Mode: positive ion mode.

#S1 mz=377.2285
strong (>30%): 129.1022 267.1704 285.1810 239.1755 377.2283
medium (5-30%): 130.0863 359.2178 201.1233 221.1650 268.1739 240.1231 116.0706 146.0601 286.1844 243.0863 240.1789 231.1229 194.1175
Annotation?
Ion C17H33N2O7+, likely [M+H]+ of C17H32N2O7; structure open. Retention time: 128 s.
Peaks:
- 377.2283 C17H33N2O7+ precursor
- 359.2178 C17H31N2O6+
- 285.1810 C14H25N2O4+
- 267.1704 C14H23N2O3+
- 239.1755 C13H23N2O2+
- 231.1229 C11H19O5+
- 201.1233 C9H17N2O3+
- 194.1175 C11H16NO2+
- 146.0601 C9H8NO+
- 130.0863 C6H12NO2+
- 129.1022 C6H13N2O+
- 116.0706 C5H10NO2+

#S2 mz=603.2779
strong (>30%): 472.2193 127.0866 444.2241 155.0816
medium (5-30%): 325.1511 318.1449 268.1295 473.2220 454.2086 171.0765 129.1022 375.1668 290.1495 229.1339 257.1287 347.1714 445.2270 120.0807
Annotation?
Ion C28H39N6O9+, likely [M+H]+ of C28H38N6O9; structure open. Retention time: 129 s.
Peaks:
- 472.2193 C23H30N5O6+
- 375.1668 C18H23N4O5+
- 325.1511 C14H21N4O5+
- 318.1449 C16H20N3O4+
- 290.1495 C15H20N3O3+
- 268.1295 C12H18N3O4+
- 257.1287 C15H17N2O2+
- 229.1339 C14H17N2O+
- 171.0765 C7H11N2O3+
- 155.0816 C7H11N2O2+
- 129.1022 C6H13N2O+
- 127.0866 C6H11N2O+
- 120.0807 C8H10N+
Chance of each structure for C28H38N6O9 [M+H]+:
- NCC(=O)N1CCCC1C(=O)N1CC(O)CC1C(=O)NCC(=O)NC(Cc1ccccc1)C(=O)N1CC(O)CC1C(=O)O (in silico), p=0.17
- NCC(=O)N1CCCC1C(=O)NC(Cc1ccc(O)cc1)C(=O)NCC(=O)N1CCCC1C(=O)N1CC(O)CC1C(=O)O, p=0.03
- other, p=0.80

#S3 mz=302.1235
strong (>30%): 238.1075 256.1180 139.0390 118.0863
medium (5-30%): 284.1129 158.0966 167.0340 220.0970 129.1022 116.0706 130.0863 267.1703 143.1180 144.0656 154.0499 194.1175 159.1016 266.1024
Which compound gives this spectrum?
Ion C13H20NO7+, likely [M+H]+ of C13H19NO7; structure open. Class: Carboxylic acids and derivatives. Retention time: 130 s.
Peaks:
- 284.1129 C13H18NO6+
- 266.1024 C13H16NO5+
- 256.1180 C12H18NO5+
- 238.1075 C12H16NO4+
- 220.0970 C12H14NO3+
- 194.1175 C11H16NO2+
- 167.0340 C8H7O4+
- 158.0966 C11H12N+
- 154.0499 C7H8NO3+
- 144.0656 C6H10NO3+
- 139.0390 C7H7O3+
- 130.0863 C6H12NO2+
- 118.0863 C5H12NO2+
- 116.0706 C5H10NO2+

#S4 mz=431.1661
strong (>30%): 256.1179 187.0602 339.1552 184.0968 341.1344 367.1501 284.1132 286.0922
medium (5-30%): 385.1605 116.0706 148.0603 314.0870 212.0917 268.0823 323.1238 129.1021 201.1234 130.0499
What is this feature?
Ion C18H27N2O10+, likely [M+H]+ of C18H26N2O10; structure open. Retention time: 131 s.
Peaks:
- 385.1605 C17H25N2O8+
- 367.1501 C17H23N2O7+
- 341.1344 C15H21N2O7+
- 339.1552 C16H23N2O6+
- 323.1238 C15H19N2O6+
- 314.0870 C13H16NO8+
- 286.0922 C12H16NO7+
- 284.1132 C13H18NO6+
- 268.0823 C12H14NO6+
- 256.1179 C12H18NO5+
- 212.0917 C10H14NO4+
- 201.1234 C9H17N2O3+
- 187.0602 C8H11O5+
- 184.0968 C9H14NO3+
- 148.0603 C5H10NO4+
- 130.0499 C5H8NO3+
- 129.1021 C6H13N2O+
- 116.0706 C5H10NO2+

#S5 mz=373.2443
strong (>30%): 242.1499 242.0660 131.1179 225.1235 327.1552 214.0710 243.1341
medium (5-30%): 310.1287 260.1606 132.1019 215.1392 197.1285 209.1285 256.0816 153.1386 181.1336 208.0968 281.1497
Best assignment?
Ion C17H33N4O5+, likely [M+H]+ of C17H32N4O5; structure open. Retention time: 152 s.
Peaks:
- 281.1497 C14H21N2O4+
- 260.1606 C11H22N3O4+
- 243.1341 C11H19N2O4+
- 242.1499 C11H20N3O3+
- 225.1235 C11H17N2O3+
- 215.1392 C10H19N2O3+
- 214.0710 C9H12NO5+
- 209.1285 C11H17N2O2+
- 197.1285 C10H17N2O2+
- 181.1336 C10H17N2O+
- 153.1386 C9H17N2+
- 132.1019 C6H14NO2+
- 131.1179 C6H15N2O+

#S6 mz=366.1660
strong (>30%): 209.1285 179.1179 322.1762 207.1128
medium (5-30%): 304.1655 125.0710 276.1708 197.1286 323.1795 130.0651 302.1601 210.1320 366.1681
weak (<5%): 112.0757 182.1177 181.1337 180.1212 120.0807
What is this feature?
Ion C17H24N3O6+, likely [M+H]+ of C17H23N3O6; structure open. Class: Carboxylic acids and derivatives. Retention time: 161 s.
Peaks:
- 366.1681 C17H24N3O6+ precursor
- 322.1762 C16H24N3O4+
- 304.1655 C16H22N3O3+
- 276.1708 C15H22N3O2+
- 209.1285 C11H17N2O2+
- 207.1128 C11H15N2O2+
- 197.1286 C10H17N2O2+
- 182.1177 C10H16NO2+
- 181.1337 C10H17N2O+
- 179.1179 C10H15N2O+
- 130.0651 C9H8N+
- 125.0710 C6H9N2O+
- 112.0757 C6H10NO+

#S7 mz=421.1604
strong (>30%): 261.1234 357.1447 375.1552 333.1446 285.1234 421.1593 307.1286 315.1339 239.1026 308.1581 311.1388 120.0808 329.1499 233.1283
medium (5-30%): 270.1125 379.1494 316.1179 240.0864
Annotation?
Ion C20H25N2O8+, likely [M+H]+ of C20H24N2O8; structure open. Class: Carboxylic acids and derivatives. Retention time: 165 s.
Peaks:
- 421.1593 C20H25N2O8+ precursor
- 379.1494 C18H23N2O7+
- 375.1552 C19H23N2O6+
- 357.1447 C19H21N2O5+
- 333.1446 C17H21N2O5+
- 329.1499 C18H21N2O4+
- 316.1179 C17H18NO5+
- 315.1339 C17H19N2O4+
- 311.1388 C18H19N2O3+
- 307.1286 C15H19N2O5+
- 285.1234 C16H17N2O3+
- 270.1125 C16H16NO3+
- 261.1234 C14H17N2O3+
- 240.0864 C11H14NO5+
- 239.1026 C11H15N2O4+
- 233.1283 C13H17N2O2+
- 120.0808 C8H10N+

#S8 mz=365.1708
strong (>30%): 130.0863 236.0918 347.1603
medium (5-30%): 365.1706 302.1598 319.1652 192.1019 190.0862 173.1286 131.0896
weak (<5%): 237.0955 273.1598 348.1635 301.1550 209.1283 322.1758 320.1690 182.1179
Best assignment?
Ion C18H25N2O6+, likely [M+H]+ of C18H24N2O6; structure open. Retention time: 166 s.
Peaks:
- 365.1706 C18H25N2O6+ precursor
- 347.1603 C18H23N2O5+
- 319.1652 C17H23N2O4+
- 301.1550 C17H21N2O3+
- 273.1598 C16H21N2O2+
- 236.0918 C12H14NO4+
- 192.1019 C11H14NO2+
- 190.0862 C11H12NO2+
- 173.1286 C8H17N2O2+
- 130.0863 C6H12NO2+

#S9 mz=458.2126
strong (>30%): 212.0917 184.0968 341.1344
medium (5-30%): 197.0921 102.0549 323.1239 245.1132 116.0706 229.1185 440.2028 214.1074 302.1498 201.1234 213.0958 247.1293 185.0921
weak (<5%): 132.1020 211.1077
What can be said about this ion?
Ion C20H32N3O9+, likely [M+H]+ of C20H31N3O9; structure open. Class: Carboxylic acids and derivatives. Retention time: 168 s.
Peaks:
- 440.2028 C20H30N3O8+
- 341.1344 C15H21N2O7+
- 323.1239 C15H19N2O6+
- 247.1293 C10H19N2O5+
- 245.1132 C10H17N2O5+
- 229.1185 C10H17N2O4+
- 214.1074 C10H16NO4+
- 212.0917 C10H14NO4+
- 211.1077 C10H15N2O3+
- 201.1234 C9H17N2O3+
- 197.0921 C9H13N2O3+
- 185.0921 C8H13N2O3+
- 184.0968 C9H14NO3+
- 132.1020 C6H14NO2+
- 116.0706 C5H10NO2+
- 102.0549 C4H8NO2+

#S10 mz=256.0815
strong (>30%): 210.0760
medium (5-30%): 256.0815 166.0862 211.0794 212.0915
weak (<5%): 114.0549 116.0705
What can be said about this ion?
Ion C11H14NO6+, likely [M+H]+ of C11H13NO6; structure open. Retention time: 169 s.
Peaks:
- 256.0815 C11H14NO6+ precursor
- 212.0915 C10H14NO4+
- 210.0760 C10H12NO4+
- 166.0862 C9H12NO2+
- 116.0705 C5H10NO2+
- 114.0549 C5H8NO2+

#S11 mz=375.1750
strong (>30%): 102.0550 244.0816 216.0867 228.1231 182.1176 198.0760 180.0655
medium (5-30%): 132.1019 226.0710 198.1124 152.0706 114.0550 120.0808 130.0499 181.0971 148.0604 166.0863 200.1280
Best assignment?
Ion C16H27N2O8+, likely [M+H]+ of C16H26N2O8; structure open. Class: Carboxylic acids and derivatives. Retention time: 170 s.
Peaks:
- 244.0816 C10H14NO6+
- 228.1231 C11H18NO4+
- 226.0710 C10H12NO5+
- 216.0867 C9H14NO5+
- 200.1280 C10H18NO3+
- 198.1124 C10H16NO3+
- 198.0760 C9H12NO4+
- 182.1176 C10H16NO2+
- 181.0971 C9H13N2O2+
- 180.0655 C9H10NO3+
- 166.0863 C9H12NO2+
- 152.0706 C8H10NO2+
- 148.0604 C5H10NO4+
- 132.1019 C6H14NO2+
- 130.0499 C5H8NO3+
- 120.0808 C8H10N+
- 114.0550 C5H8NO2+
- 102.0550 C4H8NO2+

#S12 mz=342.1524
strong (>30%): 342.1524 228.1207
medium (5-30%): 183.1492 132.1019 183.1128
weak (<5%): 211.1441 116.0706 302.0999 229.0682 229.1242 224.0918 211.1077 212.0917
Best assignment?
Ion C14H25NNaO7+, likely [M+Na]+ of C14H25NO7; structure open. Class: Carboxylic acids and derivatives. This ion alone may not settle the call. Retention time: 171 s.
Peaks:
- 342.1524 C14H25NNaO7+ precursor
- 229.0682 C8H14NaO6+
- 228.1207 C9H19NNaO4+
- 132.1019 C6H14NO2+
- 116.0706 C5H10NO2+

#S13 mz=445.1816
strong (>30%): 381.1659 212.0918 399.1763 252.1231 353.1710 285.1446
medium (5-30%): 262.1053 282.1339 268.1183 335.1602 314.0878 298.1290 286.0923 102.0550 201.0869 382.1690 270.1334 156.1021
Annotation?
Ion C19H29N2O10+, likely [M+H]+ of C19H28N2O10; structure open. Retention time: 175 s.
Peaks:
- 399.1763 C18H27N2O8+
- 381.1659 C18H25N2O7+
- 353.1710 C17H25N2O6+
- 335.1602 C17H23N2O5+
- 314.0878 C13H16NO8+
- 298.1290 C14H20NO6+
- 286.0923 C12H16NO7+
- 285.1446 C13H21N2O5+
- 282.1339 C14H20NO5+
- 270.1334 C13H20NO5+
- 268.1183 C13H18NO5+
- 252.1231 C13H18NO4+
- 212.0918 C10H14NO4+
- 201.0869 C8H13N2O4+
- 156.1021 C8H14NO2+
- 102.0550 C4H8NO2+

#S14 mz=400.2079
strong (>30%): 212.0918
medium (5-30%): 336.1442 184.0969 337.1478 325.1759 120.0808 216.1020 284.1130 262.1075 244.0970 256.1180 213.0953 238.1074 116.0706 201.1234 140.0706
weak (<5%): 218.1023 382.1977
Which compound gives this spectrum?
Tentative composition C18H30N3O7+. Retention time: 175 s.
Peaks:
- 382.1977 C18H28N3O6+
- 336.1442 C17H22NO6+
- 325.1759 C16H25N2O5+
- 284.1130 C13H18NO6+
- 256.1180 C12H18NO5+
- 238.1074 C12H16NO4+
- 218.1023 C9H16NO5+
- 216.1020 C13H14NO2+
- 212.0918 C10H14NO4+
- 201.1234 C9H17N2O3+
- 184.0969 C9H14NO3+
- 140.0706 C7H10NO2+
- 120.0808 C8H10N+
- 116.0706 C5H10NO2+

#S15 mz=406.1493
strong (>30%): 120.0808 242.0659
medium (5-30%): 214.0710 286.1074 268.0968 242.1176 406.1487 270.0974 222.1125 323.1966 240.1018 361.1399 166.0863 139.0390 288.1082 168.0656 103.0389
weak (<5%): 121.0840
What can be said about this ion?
Tentative composition C20H24NO8+. Retention time: 177 s.
Peaks:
- 406.1487 C20H24NO8+ precursor
- 288.1082 C12H18NO7+
- 286.1074 C16H16NO4+
- 270.0974 C12H16NO6+
- 268.0968 C16H14NO3+
- 242.1176 C15H16NO2+
- 242.0659 C10H12NO6+
- 240.1018 C15H14NO2+
- 222.1125 C12H16NO3+
- 214.0710 C9H12NO5+
- 168.0656 C8H10NO3+
- 166.0863 C9H12NO2+
- 139.0390 C7H7O3+
- 120.0808 C8H10N+
- 103.0389 C4H7O3+

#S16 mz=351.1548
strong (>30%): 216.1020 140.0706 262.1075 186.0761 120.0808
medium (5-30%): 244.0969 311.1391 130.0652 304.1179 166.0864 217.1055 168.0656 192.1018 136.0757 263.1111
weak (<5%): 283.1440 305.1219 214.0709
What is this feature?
Ion C17H23N2O6+, likely [M+H]+ of C17H22N2O6; structure open. Class: Carboxylic acids and derivatives. Retention time: 179 s.
Peaks:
- 304.1179 C16H18NO5+
- 262.1075 C14H16NO4+
- 244.0969 C14H14NO3+
- 216.1020 C13H14NO2+
- 214.0709 C9H12NO5+
- 192.1018 C11H14NO2+
- 186.0761 C8H12NO4+
- 168.0656 C8H10NO3+
- 166.0864 C9H12NO2+
- 140.0706 C7H10NO2+
- 136.0757 C8H10NO+
- 130.0652 C9H8N+
- 120.0808 C8H10N+

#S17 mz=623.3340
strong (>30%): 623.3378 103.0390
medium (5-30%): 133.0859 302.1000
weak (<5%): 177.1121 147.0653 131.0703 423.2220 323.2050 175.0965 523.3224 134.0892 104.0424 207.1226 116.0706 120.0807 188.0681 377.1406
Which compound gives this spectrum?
Ion C27H48N6NaO9+, likely [M+Na]+ of C27H48N6O9; structure open. Class: Macrolactams. Retention time: 180 s.
Peaks:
- 623.3378 C27H48N6NaO9+ precursor
- 423.2220 C18H32N4NaO6+
- 302.1000 C14H17NNaO5+
- 188.0681 C9H11NNaO2+
- 147.0653 C6H11O4+
- 133.0859 C6H13O3+
- 131.0703 C6H11O3+
- 120.0807 C8H10N+
- 116.0706 C5H10NO2+
- 103.0390 C4H7O3+
Chance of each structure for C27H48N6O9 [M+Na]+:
- deferrioxamine E, O=C1CCC(O)=NCCCCCN(O)C(=O)CCC(O)=NCCCCCN(O)C(=O)CCC(O)=NCCCCCN1O, p=0.24
- other, p=0.76

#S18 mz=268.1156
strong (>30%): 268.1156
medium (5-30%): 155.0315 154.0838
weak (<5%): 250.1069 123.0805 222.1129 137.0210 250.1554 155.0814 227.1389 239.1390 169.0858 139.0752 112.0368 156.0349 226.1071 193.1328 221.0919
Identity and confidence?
Ion C11H19NNaO5+, likely [M+Na]+ of C11H19NO5; structure open. Class: Carboxylic acids and derivatives. Retention time: 181 s.
Peaks:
- 268.1156 C11H19NNaO5+ precursor
- 155.0315 C5H8NaO4+
- 154.0838 C6H13NNaO2+
- 137.0210 C5H6NaO3+
- 123.0805 C8H11O+

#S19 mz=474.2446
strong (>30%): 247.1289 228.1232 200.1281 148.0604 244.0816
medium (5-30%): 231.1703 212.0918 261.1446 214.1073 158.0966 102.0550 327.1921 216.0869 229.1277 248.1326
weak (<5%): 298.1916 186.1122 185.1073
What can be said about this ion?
Ion C21H36N3O9+, likely [M+H]+ of C21H35N3O9; structure open. Retention time: 183 s.
Peaks:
- 327.1921 C16H27N2O5+
- 298.1916 C18H24N3O+
- 261.1446 C11H21N2O5+
- 247.1289 C10H19N2O5+
- 244.0816 C10H14NO6+
- 231.1703 C11H23N2O3+
- 228.1232 C11H18NO4+
- 216.0869 C9H14NO5+
- 214.1073 C10H16NO4+
- 212.0918 C10H14NO4+
- 200.1281 C10H18NO3+
- 186.1122 C9H16NO3+
- 185.1073 C12H13N2+
- 158.0966 C11H12N+
- 148.0604 C5H10NO4+
- 102.0550 C4H8NO2+

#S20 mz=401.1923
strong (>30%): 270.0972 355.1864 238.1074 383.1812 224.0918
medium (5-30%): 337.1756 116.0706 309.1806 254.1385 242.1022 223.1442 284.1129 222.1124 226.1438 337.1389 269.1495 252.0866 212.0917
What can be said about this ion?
Ion C18H29N2O8+, likely [M+H]+ of C18H28N2O8; structure open. Class: Carboxylic acids and derivatives. Retention time: 185 s.
Peaks:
- 383.1812 C18H27N2O7+
- 355.1864 C17H27N2O6+
- 337.1756 C17H25N2O5+
- 337.1389 C16H21N2O6+
- 309.1806 C16H25N2O4+
- 284.1129 C13H18NO6+
- 270.0972 C12H16NO6+
- 269.1495 C13H21N2O4+
- 254.1385 C13H20NO4+
- 252.0866 C12H14NO5+
- 242.1022 C11H16NO5+
- 238.1074 C12H16NO4+
- 226.1438 C12H20NO3+
- 224.0918 C11H14NO4+
- 223.1442 C12H19N2O2+
- 222.1124 C12H16NO3+
- 212.0917 C10H14NO4+
- 116.0706 C5H10NO2+

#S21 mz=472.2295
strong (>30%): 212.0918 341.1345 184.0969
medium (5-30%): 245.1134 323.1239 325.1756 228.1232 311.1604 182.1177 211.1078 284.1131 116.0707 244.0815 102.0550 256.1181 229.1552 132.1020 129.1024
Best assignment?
Ion C21H34N3O9+, likely [M+H]+ of C21H33N3O9; structure open. Retention time: 192 s.
Peaks:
- 341.1345 C15H21N2O7+
- 325.1756 C16H25N2O5+
- 323.1239 C15H19N2O6+
- 311.1604 C15H23N2O5+
- 284.1131 C13H18NO6+
- 256.1181 C12H18NO5+
- 245.1134 C10H17N2O5+
- 244.0815 C10H14NO6+
- 229.1552 C11H21N2O3+
- 228.1232 C11H18NO4+
- 212.0918 C10H14NO4+
- 211.1078 C10H15N2O3+
- 184.0969 C9H14NO3+
- 182.1177 C10H16NO2+
- 132.1020 C6H14NO2+
- 129.1024 C6H13N2O+
- 116.0707 C5H10NO2+
- 102.0550 C4H8NO2+

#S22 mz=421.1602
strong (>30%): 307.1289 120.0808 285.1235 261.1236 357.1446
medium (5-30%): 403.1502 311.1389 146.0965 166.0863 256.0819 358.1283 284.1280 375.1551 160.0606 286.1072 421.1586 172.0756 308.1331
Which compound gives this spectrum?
Ion C20H25N2O8+, likely [M+H]+ of C20H24N2O8; structure open. Class: Carboxylic acids and derivatives. Retention time: 195 s.
Peaks:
- 421.1586 C20H25N2O8+ precursor
- 403.1502 C20H23N2O7+
- 375.1551 C19H23N2O6+
- 358.1283 C19H20NO6+
- 357.1446 C19H21N2O5+
- 311.1389 C18H19N2O3+
- 307.1289 C15H19N2O5+
- 286.1072 C16H16NO4+
- 285.1235 C16H17N2O3+
- 284.1280 C17H18NO3+
- 261.1236 C14H17N2O3+
- 256.0819 C11H14NO6+
- 172.0756 C11H10NO+
- 166.0863 C9H12NO2+
- 160.0606 C6H10NO4+
- 146.0965 C10H12N+
- 120.0808 C8H10N+

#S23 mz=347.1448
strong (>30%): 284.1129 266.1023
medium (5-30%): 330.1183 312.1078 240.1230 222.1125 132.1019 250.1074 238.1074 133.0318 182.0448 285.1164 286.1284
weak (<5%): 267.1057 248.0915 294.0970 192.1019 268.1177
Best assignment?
Composition C14H23N2O8+; not identified further. Class: Carboxylic acids and derivatives. Retention time: 196 s.
Peaks:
- 330.1183 C14H20NO8+
- 312.1078 C14H18NO7+
- 294.0970 C14H16NO6+
- 286.1284 C13H20NO6+
- 284.1129 C13H18NO6+
- 268.1177 C13H18NO5+
- 266.1023 C13H16NO5+
- 250.1074 C13H16NO4+
- 248.0915 C13H14NO4+
- 240.1230 C12H18NO4+
- 238.1074 C12H16NO4+
- 222.1125 C12H16NO3+
- 192.1019 C11H14NO2+
- 182.0448 C8H8NO4+
- 132.1019 C6H14NO2+

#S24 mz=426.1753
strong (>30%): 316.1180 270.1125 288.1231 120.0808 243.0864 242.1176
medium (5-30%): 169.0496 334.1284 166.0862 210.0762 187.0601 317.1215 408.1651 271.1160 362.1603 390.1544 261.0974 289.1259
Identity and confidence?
Ion C20H28NO9+, likely [M+H]+ of C20H27NO9; structure open. Class: Carboxylic acids and derivatives. Retention time: 197 s.
Peaks:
- 408.1651 C20H26NO8+
- 390.1544 C20H24NO7+
- 362.1603 C19H24NO6+
- 334.1284 C17H20NO6+
- 316.1180 C17H18NO5+
- 288.1231 C16H18NO4+
- 261.0974 C11H17O7+
- 243.0864 C11H15O6+
- 242.1176 C15H16NO2+
- 210.0762 C10H12NO4+
- 187.0601 C8H11O5+
- 169.0496 C8H9O4+
- 166.0862 C9H12NO2+
- 120.0808 C8H10N+

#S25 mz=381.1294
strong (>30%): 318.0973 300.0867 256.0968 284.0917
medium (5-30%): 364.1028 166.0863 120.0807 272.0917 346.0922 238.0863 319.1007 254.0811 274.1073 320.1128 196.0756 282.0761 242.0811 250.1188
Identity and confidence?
Composition C17H21N2O8+; not identified further. Class: Carboxylic acids and derivatives. Retention time: 204 s.
Peaks:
- 364.1028 C17H18NO8+
- 346.0922 C17H16NO7+
- 320.1128 C16H18NO6+
- 318.0973 C16H16NO6+
- 300.0867 C16H14NO5+
- 284.0917 C16H14NO4+
- 282.0761 C16H12NO4+
- 274.1073 C15H16NO4+
- 272.0917 C15H14NO4+
- 256.0968 C15H14NO3+
- 254.0811 C15H12NO3+
- 242.0811 C14H12NO3+
- 238.0863 C15H12NO2+
- 196.0756 C13H10NO+
- 166.0863 C9H12NO2+
- 120.0807 C8H10N+

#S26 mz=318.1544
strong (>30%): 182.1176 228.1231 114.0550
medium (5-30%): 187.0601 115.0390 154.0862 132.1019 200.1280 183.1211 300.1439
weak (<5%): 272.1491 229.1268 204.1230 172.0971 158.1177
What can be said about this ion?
Ion C14H24NO7+, likely [M+H]+ of C14H23NO7; structure open. Class: Carboxylic acids and derivatives. Retention time: 218 s.
Peaks:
- 300.1439 C14H22NO6+
- 272.1491 C13H22NO5+
- 228.1231 C11H18NO4+
- 200.1280 C10H18NO3+
- 187.0601 C8H11O5+
- 182.1176 C10H16NO2+
- 154.0862 C8H12NO2+
- 132.1019 C6H14NO2+
- 115.0390 C5H7O3+
- 114.0550 C5H8NO2+

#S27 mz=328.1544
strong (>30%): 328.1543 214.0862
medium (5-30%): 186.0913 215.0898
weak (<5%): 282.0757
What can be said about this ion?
Ion C19H22NO4+, likely [M+H]+ of C19H21NO4; structure open. Retention time: 218 s.
Peaks:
- 328.1543 C19H22NO4+ precursor
- 214.0862 C13H12NO2+
- 186.0913 C12H12NO+

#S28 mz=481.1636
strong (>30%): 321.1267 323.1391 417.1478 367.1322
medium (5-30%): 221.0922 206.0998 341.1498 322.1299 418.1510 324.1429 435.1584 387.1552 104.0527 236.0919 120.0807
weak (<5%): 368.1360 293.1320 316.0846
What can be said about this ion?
Ion C22H29N2O8S+, likely [M+H]+ of C22H28N2O8S; structure open. Retention time: 229 s.
Peaks:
- 435.1584 C21H27N2O6S+
- 417.1478 C21H25N2O5S+
- 387.1552 C20H23N2O6+
- 367.1322 C17H23N2O5S+
- 341.1498 C19H21N2O4+
- 323.1391 C19H19N2O3+
- 321.1267 C16H21N2O3S+
- 316.0846 C13H18NO6S+
- 293.1320 C15H21N2O2S+
- 236.0919 C12H14NO4+
- 221.0922 C11H13N2O3+
- 206.0998 C12H16NS+
- 120.0807 C8H10N+
- 104.0527 C4H10NS+

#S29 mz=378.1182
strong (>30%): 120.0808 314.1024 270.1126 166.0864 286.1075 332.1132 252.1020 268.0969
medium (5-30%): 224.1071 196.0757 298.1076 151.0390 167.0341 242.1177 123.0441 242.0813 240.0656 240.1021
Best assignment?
Composition C18H20NO8+; not identified further. Class: Carboxylic acids and derivatives. Retention time: 237 s.
Peaks:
- 332.1132 C17H18NO6+
- 314.1024 C17H16NO5+
- 298.1076 C17H16NO4+
- 286.1075 C16H16NO4+
- 270.1126 C16H16NO3+
- 268.0969 C16H14NO3+
- 252.1020 C16H14NO2+
- 242.1177 C15H16NO2+
- 242.0813 C14H12NO3+
- 240.1021 C15H14NO2+
- 240.0656 C14H10NO3+
- 224.1071 C15H14NO+
- 196.0757 C13H10NO+
- 167.0341 C8H7O4+
- 166.0864 C9H12NO2+
- 151.0390 C8H7O3+
- 123.0441 C7H7O2+
- 120.0808 C8H10N+

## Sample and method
Sample origin: Streptomyces sp. CF386
Mass spectrometer: Q Exactive
Run details: strain: Streptomyces sp. CF386; medium: R2A; method: C18 reverse phase, positive mode, Q Exactive; material: culture supernatant; extract: methanol-water (1:1)
Study: Populus trees 153 microbial isolates
Tags: Populus tree, Plant-microbiome
